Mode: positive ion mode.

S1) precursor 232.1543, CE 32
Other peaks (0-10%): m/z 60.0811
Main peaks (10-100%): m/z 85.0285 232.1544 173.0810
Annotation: Ion formula C11H22NO4+; adduct and structure open. Retention 3.6 min.
Peaks:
232.1544 = C11H22NO4+ (precursor)
173.0810 = C8H13O4+ (loss of C3H9N)
85.0285 = C4H5O2+
60.0811 = C3H10N+

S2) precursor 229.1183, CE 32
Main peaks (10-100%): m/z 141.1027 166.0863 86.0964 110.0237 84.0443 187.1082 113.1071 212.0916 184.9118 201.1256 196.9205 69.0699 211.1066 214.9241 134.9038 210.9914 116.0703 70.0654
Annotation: Ion formula C10H17N2O4+; adduct and structure open. Retention 3.5 min.
Peaks:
212.0916 = C10H14NO4+ (loss of NH3)
187.1082 = C8H15N2O3+ (loss of C2H2O)
166.0863 = C9H12NO2+ (loss of CH5NO2)
141.1027 = C7H13N2O+ (loss of C3H4O3)
116.0703 = C5H10NO2+
113.1071 = C6H13N2+
110.0237 = C5H4NO2+
86.0964 = C5H12N+
84.0443 = C4H6NO+
70.0654 = C4H8N+
69.0699 = C5H9+

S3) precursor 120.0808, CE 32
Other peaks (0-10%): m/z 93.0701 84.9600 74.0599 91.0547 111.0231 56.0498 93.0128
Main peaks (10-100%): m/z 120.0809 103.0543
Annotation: Ion formula C8H10N+; adduct and structure open. Possibly formed in the source. Retention 3.7 min.
Peaks:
120.0809 = C8H10N+ (precursor)
103.0543 = C8H7+ (loss of NH3)
93.0701 = C7H9+ (loss of HCN)
91.0547 = C7H7+ (loss of CH3N)
56.0498 = C3H6N+ (loss of C5H4)

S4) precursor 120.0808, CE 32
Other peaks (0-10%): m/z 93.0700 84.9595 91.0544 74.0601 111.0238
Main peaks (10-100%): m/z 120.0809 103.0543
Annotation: Ion formula C8H10N+; adduct and structure open. Possibly formed in the source. Retention 3.6 min.
Peaks:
120.0809 = C8H10N+ (precursor)
103.0543 = C8H7+ (loss of NH3)
93.0700 = C7H9+ (loss of HCN)
91.0544 = C7H7+ (loss of CH3N)

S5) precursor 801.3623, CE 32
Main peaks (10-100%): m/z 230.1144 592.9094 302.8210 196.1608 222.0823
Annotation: No annotation. Retention 3.6 min.

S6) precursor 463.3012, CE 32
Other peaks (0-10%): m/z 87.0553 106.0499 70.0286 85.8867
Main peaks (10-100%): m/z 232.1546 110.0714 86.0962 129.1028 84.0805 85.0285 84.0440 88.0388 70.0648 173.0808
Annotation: Ion formula C22H43N2O8+; adduct and structure open. Another ion of the same compound would help confirm this. Retention 3.7 min.
Peaks:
232.1546 = C11H22NO4+
173.0808 = C8H13O4+
129.1028 = C6H13N2O+
106.0499 = C3H8NO3+
88.0388 = C3H6NO2+
87.0553 = C3H7N2O+
86.0962 = C5H12N+
85.0285 = C4H5O2+
84.0805 = C5H10N+
84.0440 = C4H6NO+
70.0648 = C4H8N+
70.0286 = C3H4NO+

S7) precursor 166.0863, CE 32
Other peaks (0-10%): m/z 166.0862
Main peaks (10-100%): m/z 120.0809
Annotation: Ion formula C9H12NO2+; adduct and structure open. Likely class: Carboxylic acids and derivatives. Possibly formed in the source. Retention 3.5 min.
Peaks:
166.0862 = C9H12NO2+ (precursor)
120.0809 = C8H10N+ (loss of CH2O2)

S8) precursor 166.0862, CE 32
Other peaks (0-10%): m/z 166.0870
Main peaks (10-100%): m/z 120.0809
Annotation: Level 2: Phenylalanine | C9H11NO2 | [M+H]+ | NC(Cc1ccccc1)C(=O)O. (Organic acids and derivatives / Carboxylic acids and derivatives). Retention 3.6 min.
Peaks:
166.0870 = C9H12NO2+ (precursor)
120.0809 = C8H10N+ (loss of CH2O2)

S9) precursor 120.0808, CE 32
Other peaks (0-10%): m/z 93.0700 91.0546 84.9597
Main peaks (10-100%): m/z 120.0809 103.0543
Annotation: Ion formula C8H10N+; adduct and structure open. Possibly formed in the source. Retention 3.5 min.
Peaks:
120.0809 = C8H10N+ (precursor)
103.0543 = C8H7+ (loss of NH3)
93.0700 = C7H9+ (loss of HCN)
91.0546 = C7H7+ (loss of CH3N)

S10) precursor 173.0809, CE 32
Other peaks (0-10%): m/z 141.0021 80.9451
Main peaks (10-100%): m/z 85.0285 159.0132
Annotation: Ion formula C8H13O4+; adduct and structure open. Possibly formed in the source. Retention 3.6 min.
Peaks:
85.0285 = C4H5O2+ (loss of C4H8O2)

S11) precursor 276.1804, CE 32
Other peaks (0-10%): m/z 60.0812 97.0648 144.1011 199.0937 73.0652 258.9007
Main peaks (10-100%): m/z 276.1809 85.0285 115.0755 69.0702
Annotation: Level 3: CAR 6:0;O | C13H25NO5 | [M+H]+. Retention 3.6 min.
Peaks:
276.1809 = C13H26NO5+ (precursor)
144.1011 = C7H14NO2+
115.0755 = C6H11O2+
97.0648 = C6H9O+
85.0285 = C4H5O2+
73.0652 = C4H9O+
69.0702 = C5H9+
60.0812 = C3H10N+

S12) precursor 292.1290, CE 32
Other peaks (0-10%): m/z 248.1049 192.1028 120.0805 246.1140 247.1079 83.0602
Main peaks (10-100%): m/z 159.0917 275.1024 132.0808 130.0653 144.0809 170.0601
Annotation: Ion formula C14H18N3O4+; adduct and structure open. Likely class: Carboxylic acids and derivatives. Retention 3.7 min.
Peaks:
275.1024 = C14H15N2O4+ (loss of NH3)
247.1079 = C13H15N2O3+ (loss of CH3NO)
192.1028 = C11H14NO2+
170.0601 = C11H8NO+
159.0917 = C10H11N2+
144.0809 = C10H10N+
132.0808 = C9H10N+
130.0653 = C9H8N+
120.0805 = C8H10N+
83.0602 = C4H7N2+

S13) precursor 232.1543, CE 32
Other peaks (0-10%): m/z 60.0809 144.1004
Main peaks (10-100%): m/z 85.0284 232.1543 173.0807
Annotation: [M+H]+ of CAR 4:0, C11H21NO4 (rule-based lipid annotation). Branching and the place of the chain on the backbone are not determined. Retention 3.7 min.
Peaks:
232.1543 = C11H22NO4+ (precursor)
173.0807 = C8H13O4+ (loss of C3H9N)
85.0284 = C4H5O2+
60.0809 = C3H10N+

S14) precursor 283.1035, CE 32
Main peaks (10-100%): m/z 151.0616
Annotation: Likely formula C11H14N4O5 ([M+H]+, ion C11H15N4O5+). Retention 3.7 min.
Peaks:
151.0616 = C6H7N4O+

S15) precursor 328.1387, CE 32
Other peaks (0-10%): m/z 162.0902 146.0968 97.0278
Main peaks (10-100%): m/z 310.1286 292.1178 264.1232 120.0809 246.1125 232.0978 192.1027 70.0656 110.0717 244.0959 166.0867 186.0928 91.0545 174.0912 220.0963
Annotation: Likely formula C15H21NO7 ([M+H]+, ion C15H22NO7+). Likely class: Carboxylic acids and derivatives. Retention 3.6 min.
Ranked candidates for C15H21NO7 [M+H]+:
O=CC(NC(Cc1ccccc1)C(=O)O)C(O)C(O)C(O)CO: 31%
2-amino-4,6,7,8,9-pentahydroxy-1-phenylnonane-3,5-dione, NC(Cc1ccccc1)C(=O)C(O)C(=O)C(O)C(O)C(O)CO: 6%
none of these: 63%
Peaks:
310.1286 = C15H20NO6+ (loss of H2O)
292.1178 = C15H18NO5+ (loss of 2 H2O)
264.1232 = C14H18NO4+ (loss of CH2O2 + H2O)
246.1125 = C14H16NO3+ (loss of CH6O4)
232.0978 = C13H14NO3+ (loss of C2H8O4)
220.0963 = C12H14NO3+
192.1027 = C11H14NO2+
174.0912 = C11H12NO+
166.0867 = C9H12NO2+
146.0968 = C10H12N+
120.0809 = C8H10N+
97.0278 = C5H5O2+
91.0545 = C7H7+
70.0656 = C4H8N+

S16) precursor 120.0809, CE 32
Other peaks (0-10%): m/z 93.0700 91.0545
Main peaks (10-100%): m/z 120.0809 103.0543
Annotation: Ion formula C8H10N+; adduct and structure open. Possibly formed in the source. Retention 3.5 min.
Peaks:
120.0809 = C8H10N+ (precursor)
103.0543 = C8H7+ (loss of NH3)
93.0700 = C7H9+ (loss of HCN)
91.0545 = C7H7+ (loss of CH3N)

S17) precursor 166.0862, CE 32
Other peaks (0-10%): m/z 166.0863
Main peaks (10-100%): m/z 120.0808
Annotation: Putatively Phenylalanine (C9H11NO2, [M+H]+): NC(Cc1ccccc1)C(=O)O No standard was run, so an isomer is possible. (Organic acids and derivatives / Carboxylic acids and derivatives). Retention 3.7 min.
Peaks:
166.0863 = C9H12NO2+ (precursor)
120.0808 = C8H10N+ (loss of CH2O2)

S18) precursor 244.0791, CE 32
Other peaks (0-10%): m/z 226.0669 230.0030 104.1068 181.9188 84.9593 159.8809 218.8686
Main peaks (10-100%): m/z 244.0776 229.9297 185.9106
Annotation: Not annotated. Retention 3.5 min.

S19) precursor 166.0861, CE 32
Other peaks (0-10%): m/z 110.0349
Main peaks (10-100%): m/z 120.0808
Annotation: Ion formula C9H12NO2+; adduct and structure open. Likely class: Carboxylic acids and derivatives. Possibly formed in the source. Retention 3.5 min.
Peaks:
120.0808 = C8H10N+ (loss of CH2O2)

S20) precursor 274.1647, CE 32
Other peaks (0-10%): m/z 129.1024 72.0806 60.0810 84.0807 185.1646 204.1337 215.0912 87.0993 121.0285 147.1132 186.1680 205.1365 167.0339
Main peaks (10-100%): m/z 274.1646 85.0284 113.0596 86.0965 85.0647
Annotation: [M+H]+ of CAR 6:1;O, C13H23NO5 (rule-based lipid annotation). Retention 3.5 min.
Peaks:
274.1646 = C13H24NO5+ (precursor)
215.0912 = C10H15O5+ (loss of C3H9N)
121.0285 = C7H5O2+
113.0596 = C6H9O2+
86.0965 = C5H12N+
85.0647 = C5H9O+
85.0284 = C4H5O2+
84.0807 = C5H10N+
72.0806 = C4H10N+
60.0810 = C3H10N+

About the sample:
Organism: Homo sapiens
Acquired on: Thermo Q Exactive HF-X Orbitrap
Material: seminal plasma
Birth outcome: Not-live birth
Clinical group: normal semen quality
This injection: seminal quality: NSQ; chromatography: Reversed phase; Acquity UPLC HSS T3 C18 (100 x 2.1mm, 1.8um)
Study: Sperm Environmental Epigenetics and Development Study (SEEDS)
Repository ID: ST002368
